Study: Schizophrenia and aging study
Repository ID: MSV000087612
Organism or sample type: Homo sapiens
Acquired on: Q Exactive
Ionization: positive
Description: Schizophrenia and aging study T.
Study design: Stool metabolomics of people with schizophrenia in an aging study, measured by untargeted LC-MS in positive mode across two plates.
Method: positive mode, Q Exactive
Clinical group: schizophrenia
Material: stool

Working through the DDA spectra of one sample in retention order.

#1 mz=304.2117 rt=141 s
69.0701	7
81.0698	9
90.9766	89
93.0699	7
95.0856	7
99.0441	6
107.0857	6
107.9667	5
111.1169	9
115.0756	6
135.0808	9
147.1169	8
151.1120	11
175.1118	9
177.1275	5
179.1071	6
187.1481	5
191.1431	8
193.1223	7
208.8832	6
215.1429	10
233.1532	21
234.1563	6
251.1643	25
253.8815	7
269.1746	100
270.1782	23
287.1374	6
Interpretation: Ion C15H30NO5+, likely [M+NH4]+ of C15H26O5; structure open.
Peak assignments: 69.0701 C5H9+; 81.0698 C6H9+; 93.0699 C7H9+; 95.0856 C7H11+; 99.0441 C5H7O2+; 107.0857 C8H11+; 111.1169 C8H15+; 115.0756 C6H11O2+; 135.0808 C9H11O+; 147.1169 C11H15+; 151.1120 C10H15O+; 175.1118 C12H15O+; 177.1275 C12H17O+; 187.1481 C14H19+; 191.1431 C13H19O+; 193.1223 C12H17O2+; 215.1429 C15H19O+; 233.1532 C15H21O2+; 251.1643 C15H23O3+; 269.1746 C15H25O4+

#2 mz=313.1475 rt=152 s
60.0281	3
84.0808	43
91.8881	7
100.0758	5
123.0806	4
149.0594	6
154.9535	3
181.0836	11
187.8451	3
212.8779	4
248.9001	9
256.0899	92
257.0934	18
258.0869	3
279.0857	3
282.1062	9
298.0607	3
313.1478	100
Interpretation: Not annotated.

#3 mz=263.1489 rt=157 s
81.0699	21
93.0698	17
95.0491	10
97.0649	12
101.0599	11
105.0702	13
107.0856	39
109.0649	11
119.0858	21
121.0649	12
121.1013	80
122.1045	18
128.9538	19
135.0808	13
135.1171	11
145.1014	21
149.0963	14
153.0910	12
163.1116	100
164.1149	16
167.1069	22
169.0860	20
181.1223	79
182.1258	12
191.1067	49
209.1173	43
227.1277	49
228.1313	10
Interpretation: Ion C12H23O6+, likely [M+H]+ of C12H22O6; structure open.
Peak assignments: 81.0699 C6H9+; 93.0698 C7H9+; 95.0491 C6H7O+; 97.0649 C6H9O+; 101.0599 C5H9O2+; 105.0702 C8H9+; 107.0856 C8H11+; 109.0649 C7H9O+; 119.0858 C9H11+; 121.0649 C8H9O+; 121.1013 C9H13+; 135.0808 C9H11O+; 135.1171 C10H15+; 145.1014 C11H13+; 149.0963 C10H13O+; 153.0910 C9H13O2+; 163.1116 C11H15O+; 167.1069 C10H15O2+; 169.0860 C9H13O3+; 181.1223 C11H17O2+; 191.1067 C12H15O2+; 209.1173 C12H17O3+; 227.1277 C12H19O4+

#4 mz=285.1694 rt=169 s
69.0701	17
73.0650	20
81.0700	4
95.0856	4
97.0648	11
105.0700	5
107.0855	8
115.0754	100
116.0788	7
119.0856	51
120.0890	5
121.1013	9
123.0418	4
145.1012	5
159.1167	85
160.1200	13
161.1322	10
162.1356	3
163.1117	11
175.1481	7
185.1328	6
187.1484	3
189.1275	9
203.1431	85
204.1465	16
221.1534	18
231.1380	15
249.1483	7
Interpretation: Ion C15H25O5+, likely [M+H]+ of C15H24O5; structure open.
Peak assignments: 69.0701 C5H9+; 73.0650 C4H9O+; 81.0700 C6H9+; 95.0856 C7H11+; 97.0648 C6H9O+; 105.0700 C8H9+; 107.0855 C8H11+; 115.0754 C6H11O2+; 119.0856 C9H11+; 121.1013 C9H13+; 145.1012 C11H13+; 159.1167 C12H15+; 161.1322 C12H17+; 163.1117 C11H15O+; 175.1481 C13H19+; 185.1328 C14H17+; 189.1275 C13H17O+; 203.1431 C14H19O+; 221.1534 C14H21O2+; 231.1380 C15H19O2+; 249.1483 C15H21O3+

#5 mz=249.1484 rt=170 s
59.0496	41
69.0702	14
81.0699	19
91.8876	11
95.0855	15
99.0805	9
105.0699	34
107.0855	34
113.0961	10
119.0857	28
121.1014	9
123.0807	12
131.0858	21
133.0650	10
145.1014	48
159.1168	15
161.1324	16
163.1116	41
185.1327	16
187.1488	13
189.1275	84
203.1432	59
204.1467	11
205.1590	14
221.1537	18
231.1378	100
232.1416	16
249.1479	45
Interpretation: Ion formula C15H21O3+; adduct and structure open.
Peak assignments: 59.0496 C3H7O+; 69.0702 C5H9+; 81.0699 C6H9+; 95.0855 C7H11+; 99.0805 C6H11O+; 105.0699 C8H9+; 107.0855 C8H11+; 113.0961 C7H13O+; 119.0857 C9H11+; 121.1014 C9H13+; 123.0807 C8H11O+; 131.0858 C10H11+; 133.0650 C9H9O+; 145.1014 C11H13+; 159.1168 C12H15+; 161.1324 C12H17+; 163.1116 C11H15O+; 185.1327 C14H17+; 187.1488 C14H19+; 189.1275 C13H17O+; 203.1432 C14H19O+; 205.1590 C14H21O+; 221.1537 C14H21O2+; 231.1378 C15H19O2+; 249.1479 precursor

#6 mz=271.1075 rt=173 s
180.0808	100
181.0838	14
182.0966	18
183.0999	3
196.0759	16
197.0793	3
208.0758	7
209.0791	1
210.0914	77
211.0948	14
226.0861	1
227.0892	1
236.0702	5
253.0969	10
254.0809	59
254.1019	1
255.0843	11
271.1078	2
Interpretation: C15H14N2O3, seen as [M+H]+. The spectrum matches 10,11-Dihydro-10,11-dihydroxycarbamazepine, NC(=O)N1c2ccccc2C(O)C(O)c2ccccc21 (MSI level 2). Belongs to Benzazepines.
Peak assignments: 180.0808 C13H10N+; 182.0966 C13H12N+; 208.0758 C14H10NO+; 210.0914 C14H12NO+; 236.0702 C15H10NO2+; 253.0969 C15H13N2O2+; 254.0809 C15H12NO3+; 271.1078 precursor

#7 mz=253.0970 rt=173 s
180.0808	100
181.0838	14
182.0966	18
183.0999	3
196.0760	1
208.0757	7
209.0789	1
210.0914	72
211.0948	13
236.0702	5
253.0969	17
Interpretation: [M+H]+ of Carbamazepine-10,11-epoxide (C15H12N2O2); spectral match. NC(=O)N1c2ccccc2C2OC2c2ccccc21 The isomer 2-Hydroxycarbamazepine (NC(=O)N1c2ccccc2C=Cc2cc(O)ccc21) fits about as well.
Peak assignments: 180.0808 C13H10N+; 182.0966 C13H12N+; 208.0757 C14H10NO+; 210.0914 C14H12NO+; 236.0702 C15H10NO2+; 253.0969 precursor

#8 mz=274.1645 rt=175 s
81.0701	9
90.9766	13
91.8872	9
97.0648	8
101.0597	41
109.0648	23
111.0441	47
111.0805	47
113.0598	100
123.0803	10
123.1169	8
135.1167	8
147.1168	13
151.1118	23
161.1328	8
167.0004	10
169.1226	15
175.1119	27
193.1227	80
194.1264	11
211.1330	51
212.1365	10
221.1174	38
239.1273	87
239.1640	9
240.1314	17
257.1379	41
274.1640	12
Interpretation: Ion formula C13H24NO5+; adduct and structure open.
Peak assignments: 81.0701 C6H9+; 97.0648 C6H9O+; 101.0597 C5H9O2+; 109.0648 C7H9O+; 111.0441 C6H7O2+; 111.0805 C7H11O+; 113.0598 C6H9O2+; 123.0803 C8H11O+; 123.1169 C9H15+; 135.1167 C10H15+; 147.1168 C11H15+; 151.1118 C10H15O+; 161.1328 C12H17+; 169.1226 C10H17O2+; 175.1119 C12H15O+; 193.1227 C12H17O2+; 211.1330 C12H19O3+; 221.1174 C13H17O3+; 239.1273 C13H19O4+; 257.1379 C13H21O5+; 274.1640 precursor

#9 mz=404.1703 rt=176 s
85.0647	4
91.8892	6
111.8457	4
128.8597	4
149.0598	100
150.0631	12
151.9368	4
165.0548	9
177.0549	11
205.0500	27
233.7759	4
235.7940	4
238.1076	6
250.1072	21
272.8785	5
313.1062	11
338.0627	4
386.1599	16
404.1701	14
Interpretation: Ion formula C21H26NO7+; adduct and structure open.
Peak assignments: 149.0598 C9H9O2+; 165.0548 C9H9O3+; 177.0549 C10H9O3+; 205.0500 C11H9O4+; 238.1076 C12H16NO4+; 250.1072 C13H16NO4+; 386.1599 C21H24NO6+; 404.1701 precursor

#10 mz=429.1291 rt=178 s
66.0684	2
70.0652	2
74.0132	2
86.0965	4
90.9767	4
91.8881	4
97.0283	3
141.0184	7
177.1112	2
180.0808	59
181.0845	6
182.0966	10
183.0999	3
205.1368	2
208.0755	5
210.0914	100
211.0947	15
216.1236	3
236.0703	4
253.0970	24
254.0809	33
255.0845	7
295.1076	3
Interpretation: Ion C21H21N2O8+, likely [M+H]+ of C21H20N2O8; structure open. Likely class: Benzazepines.
Ranked candidates for C21H20N2O8 [M+H]+: O=C(O)C1OC(NC(=O)N2c3ccccc3C3OC3c3ccccc32)C(O)C(O)C1O (41%); O=C1Cc2ccccc2N(C(=O)NC2OC(C(=O)O)C(O)C(O)C2O)c2ccccc21 (12%); NC(=O)N1c2ccccc2C=C(OC2OC(C(=O)O)C(O)C(O)C2O)c2ccccc21 (9%); something else (38%)
Peak assignments: 141.0184 C6H5O4+; 180.0808 C13H10N+; 182.0966 C13H12N+; 208.0755 C14H10NO+; 210.0914 C14H12NO+; 236.0703 C15H10NO2+; 253.0970 C15H13N2O2+; 254.0809 C15H12NO3+

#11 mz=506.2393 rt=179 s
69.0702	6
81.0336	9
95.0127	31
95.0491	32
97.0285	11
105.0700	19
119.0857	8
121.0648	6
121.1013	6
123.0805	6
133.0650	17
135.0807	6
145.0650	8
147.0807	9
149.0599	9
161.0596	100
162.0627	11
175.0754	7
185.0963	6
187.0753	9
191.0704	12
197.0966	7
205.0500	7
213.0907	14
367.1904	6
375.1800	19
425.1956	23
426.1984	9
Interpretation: Ion C26H36NO9+, likely [M+NH4]+ of C26H32O9; structure open.
Ranked candidates for C26H32O9 [M+NH4]+: Limonoate A-ring-lactone, CC1(C)OC2CC(=O)OCC23C1CC(=O)C1(C)C3CCC(C)(C(O)c2ccoc2)C12OC2C(=O)O (7%); CC1(C)OC(=O)CC(O)C2(C)C1CC(=O)C1(C)C2C(O)CC2(C)C(c3ccoc3)OC(=O)C3OC321 (4%); something else (89%)
Peak assignments: 69.0702 C5H9+; 81.0336 C5H5O+; 95.0127 C5H3O2+; 95.0491 C6H7O+; 97.0285 C5H5O2+; 105.0700 C8H9+; 119.0857 C9H11+; 121.0648 C8H9O+; 121.1013 C9H13+; 123.0805 C8H11O+; 133.0650 C9H9O+; 135.0807 C9H11O+; 145.0650 C10H9O+; 147.0807 C10H11O+; 149.0599 C9H9O2+; 161.0596 C10H9O2+; 175.0754 C11H11O2+; 185.0963 C13H13O+; 187.0753 C12H11O2+; 191.0704 C11H11O3+; 197.0966 C14H13O+; 205.0500 C11H9O4+; 213.0907 C14H13O2+; 367.1904 C23H27O4+; 375.1800 C21H27O6+; 425.1956 C25H29O6+

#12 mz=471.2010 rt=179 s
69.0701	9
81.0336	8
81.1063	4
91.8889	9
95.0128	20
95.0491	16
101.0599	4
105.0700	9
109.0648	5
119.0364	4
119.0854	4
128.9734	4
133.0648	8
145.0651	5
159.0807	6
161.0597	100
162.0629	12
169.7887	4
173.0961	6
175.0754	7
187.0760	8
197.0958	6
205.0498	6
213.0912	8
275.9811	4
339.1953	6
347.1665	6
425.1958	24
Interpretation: Formula C26H30O8, ion [M+H]+. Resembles Limonin (CC1(C)OC2CC(=O)OCC23C1CC(=O)C1(C)C3CCC2(C)C(c3ccoc3)OC(=O)C3OC321) but not peak for peak; possibly an isomer. Belongs to Lipids and lipid-like molecules / Prenol lipids.
Peak assignments: 69.0701 C5H9+; 81.0336 C5H5O+; 95.0128 C5H3O2+; 95.0491 C6H7O+; 105.0700 C8H9+; 109.0648 C7H9O+; 119.0854 C9H11+; 133.0648 C9H9O+; 161.0597 C10H9O2+; 173.0961 C12H13O+; 175.0754 C11H11O2+; 187.0760 C12H11O2+; 197.0958 C14H13O+; 205.0498 C11H9O4+; 213.0912 C14H13O2+; 339.1953 C22H27O3+; 425.1958 C25H29O6+

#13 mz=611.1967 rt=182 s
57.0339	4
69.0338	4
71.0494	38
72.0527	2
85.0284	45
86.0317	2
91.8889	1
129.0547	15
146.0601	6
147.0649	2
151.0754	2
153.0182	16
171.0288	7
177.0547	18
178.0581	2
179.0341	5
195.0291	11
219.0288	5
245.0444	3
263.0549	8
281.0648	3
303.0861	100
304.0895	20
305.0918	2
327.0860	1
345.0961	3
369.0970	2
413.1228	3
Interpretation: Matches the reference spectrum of Hesperidin. Formula C28H34O15, ion [M+H]+, structure COc1ccc(C2CC(=O)c3c(O)cc(OC4OC(COC5OC(C)C(O)C(O)C5O)C(O)C(O)C4O)cc3O2)cc1O. Alternative with the same formula: Neohesperidin (COc1ccc(C2CC(=O)c3c(O)cc(OC4OC(CO)C(O)C(O)C4OC4OC(C)C(O)C(O)C4O)cc3O2)cc1O). Class: Phenylpropanoids and polyketides / Flavonoids.
Peak assignments: 57.0339 C3H5O+; 69.0338 C4H5O+; 71.0494 C4H7O+; 85.0284 C4H5O2+; 129.0547 C6H9O3+; 151.0754 C9H11O2+; 153.0182 C7H5O4+; 177.0547 C10H9O3+; 179.0341 C9H7O4+; 195.0291 C9H7O5+; 219.0288 C11H7O5+; 245.0444 C13H9O5+; 263.0549 C13H11O6+; 303.0861 C16H15O6+; 327.0860 C18H15O6+; 369.0970 C20H17O7+; 413.1228 C22H21O8+

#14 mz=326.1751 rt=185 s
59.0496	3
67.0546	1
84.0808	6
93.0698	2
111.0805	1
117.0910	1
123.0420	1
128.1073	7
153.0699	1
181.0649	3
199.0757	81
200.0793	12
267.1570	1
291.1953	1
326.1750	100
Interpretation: Ion formula C20H24NO3+; adduct and structure open. Likely class: Benzene and substituted derivatives.
Peak assignments: 84.0808 C5H10N+; 128.1073 C7H14NO+; 199.0757 C13H11O2+; 326.1750 precursor

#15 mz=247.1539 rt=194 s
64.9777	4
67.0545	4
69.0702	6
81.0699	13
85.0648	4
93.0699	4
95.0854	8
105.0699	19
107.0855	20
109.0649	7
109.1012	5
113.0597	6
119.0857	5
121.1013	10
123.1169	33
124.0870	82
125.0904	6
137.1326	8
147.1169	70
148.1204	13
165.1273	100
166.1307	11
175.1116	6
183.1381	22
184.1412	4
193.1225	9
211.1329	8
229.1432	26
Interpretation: Ion C12H23O5+, likely [M+H]+ of C12H22O5; structure open.
Ranked candidates for C12H22O5 [M+H]+: 3-hydroxydodecanedioic acid, O=C(O)CCCCCCCCC(O)CC(=O)O (30%); 6-hydroxydodecanedioic acid, O=C(O)CCCCCC(O)CCCCC(=O)O (8%); 5-hydroxydodecanedioic acid, O=C(O)CCCCCCC(O)CCCC(=O)O (5%); something else (57%)
Peak assignments: 69.0702 C5H9+; 81.0699 C6H9+; 85.0648 C5H9O+; 95.0854 C7H11+; 105.0699 C8H9+; 107.0855 C8H11+; 109.0649 C7H9O+; 109.1012 C8H13+; 113.0597 C6H9O2+; 119.0857 C9H11+; 121.1013 C9H13+; 123.1169 C9H15+; 137.1326 C10H17+; 147.1169 C11H15+; 165.1273 C11H17O+; 175.1116 C12H15O+; 183.1381 C11H19O2+; 193.1225 C12H17O2+; 211.1329 C12H19O3+; 229.1432 C12H21O4+

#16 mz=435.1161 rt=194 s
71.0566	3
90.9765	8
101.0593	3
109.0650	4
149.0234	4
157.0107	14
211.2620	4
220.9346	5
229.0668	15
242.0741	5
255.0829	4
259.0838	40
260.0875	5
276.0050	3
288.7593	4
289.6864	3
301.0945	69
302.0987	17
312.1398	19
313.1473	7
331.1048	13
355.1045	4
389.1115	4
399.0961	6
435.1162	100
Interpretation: Ion C21H20N2NaO7+, likely [M+Na]+ of C21H20N2O7; structure open. Likely class: Benzazepines. Another ion of the same compound would help confirm this.
Peak assignments: 101.0593 C5H9O2+; 109.0650 C7H9O+; 149.0234 C8H5O3+; 157.0107 C4H6NaO5+; 259.0838 C15H12N2NaO+; 301.0945 C17H14N2NaO2+; 331.1048 C18H16N2NaO3+; 355.1045 C20H16N2NaO3+; 389.1115 C20H18N2NaO5+; 435.1162 precursor

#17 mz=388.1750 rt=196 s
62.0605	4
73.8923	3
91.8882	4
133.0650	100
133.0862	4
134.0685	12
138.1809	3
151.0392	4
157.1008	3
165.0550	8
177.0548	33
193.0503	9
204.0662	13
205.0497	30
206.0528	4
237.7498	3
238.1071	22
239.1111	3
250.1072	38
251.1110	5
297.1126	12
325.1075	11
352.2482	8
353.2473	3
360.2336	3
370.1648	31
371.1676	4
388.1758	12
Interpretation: Best ion formula, uncertain: C21H26NO6+.
Peak assignments: 62.0605 C2H8NO+; 133.0650 C9H9O+; 165.0550 C9H9O3+; 177.0548 C10H9O3+; 193.0503 C10H9O4+; 204.0662 C11H10NO3+; 205.0497 C11H9O4+; 238.1071 C12H16NO4+; 250.1072 C13H16NO4+; 297.1126 C18H17O4+; 325.1075 C19H17O5+; 370.1648 C21H24NO5+; 388.1758 precursor

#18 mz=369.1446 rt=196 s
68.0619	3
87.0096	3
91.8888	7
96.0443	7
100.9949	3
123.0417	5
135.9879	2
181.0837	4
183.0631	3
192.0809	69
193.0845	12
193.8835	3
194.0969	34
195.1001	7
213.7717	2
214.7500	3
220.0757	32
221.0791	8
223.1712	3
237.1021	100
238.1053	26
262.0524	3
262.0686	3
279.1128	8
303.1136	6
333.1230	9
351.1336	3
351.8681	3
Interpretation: Ion C20H21N2O5+, likely [M+H]+ of C20H20N2O5; structure open.
Peak assignments: 96.0443 C5H6NO+; 192.0809 C14H10N+; 194.0969 C14H12N+; 220.0757 C15H10NO+; 237.1021 C15H13N2O+; 279.1128 C17H15N2O2+; 303.1136 C19H15N2O2+; 333.1230 C20H17N2O3+

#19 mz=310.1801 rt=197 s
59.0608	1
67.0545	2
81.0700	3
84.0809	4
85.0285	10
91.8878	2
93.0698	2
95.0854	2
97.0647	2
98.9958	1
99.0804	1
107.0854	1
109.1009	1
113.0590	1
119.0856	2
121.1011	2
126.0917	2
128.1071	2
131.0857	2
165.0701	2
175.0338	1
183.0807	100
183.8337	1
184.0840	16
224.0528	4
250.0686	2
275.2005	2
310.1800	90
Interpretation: Ion formula C20H24NO2+; adduct and structure open. Likely class: Benzene and substituted derivatives.
Peak assignments: 85.0285 C4H5O2+; 183.0807 C13H11O+; 310.1800 precursor

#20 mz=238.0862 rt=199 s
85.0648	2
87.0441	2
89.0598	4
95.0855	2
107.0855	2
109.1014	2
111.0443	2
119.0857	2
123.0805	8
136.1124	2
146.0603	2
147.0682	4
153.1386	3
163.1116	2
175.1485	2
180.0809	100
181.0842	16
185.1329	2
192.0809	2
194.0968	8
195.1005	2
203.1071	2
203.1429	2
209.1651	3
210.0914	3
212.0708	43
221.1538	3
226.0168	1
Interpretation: Ion formula C15H12NO2+; adduct and structure open.
Peak assignments: 180.0809 C13H10N+; 194.0968 C14H12N+; 212.0708 C13H10NO2+

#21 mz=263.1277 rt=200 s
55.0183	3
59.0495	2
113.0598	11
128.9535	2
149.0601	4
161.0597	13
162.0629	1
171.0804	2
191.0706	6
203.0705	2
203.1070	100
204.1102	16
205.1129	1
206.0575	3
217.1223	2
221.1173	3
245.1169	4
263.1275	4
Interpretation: Ion formula C15H19O4+; adduct and structure open.
Peak assignments: 113.0598 C6H9O2+; 161.0597 C10H9O2+; 191.0706 C11H11O3+; 203.1070 C13H15O2+; 263.1275 precursor

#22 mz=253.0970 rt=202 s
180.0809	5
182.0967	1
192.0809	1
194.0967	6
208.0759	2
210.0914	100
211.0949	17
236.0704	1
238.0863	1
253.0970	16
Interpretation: Ion formula C15H13N2O2+; adduct and structure open. Likely class: Benzazepines.
Peak assignments: 180.0809 C13H10N+; 194.0967 C14H12N+; 210.0914 C14H12NO+; 253.0970 precursor
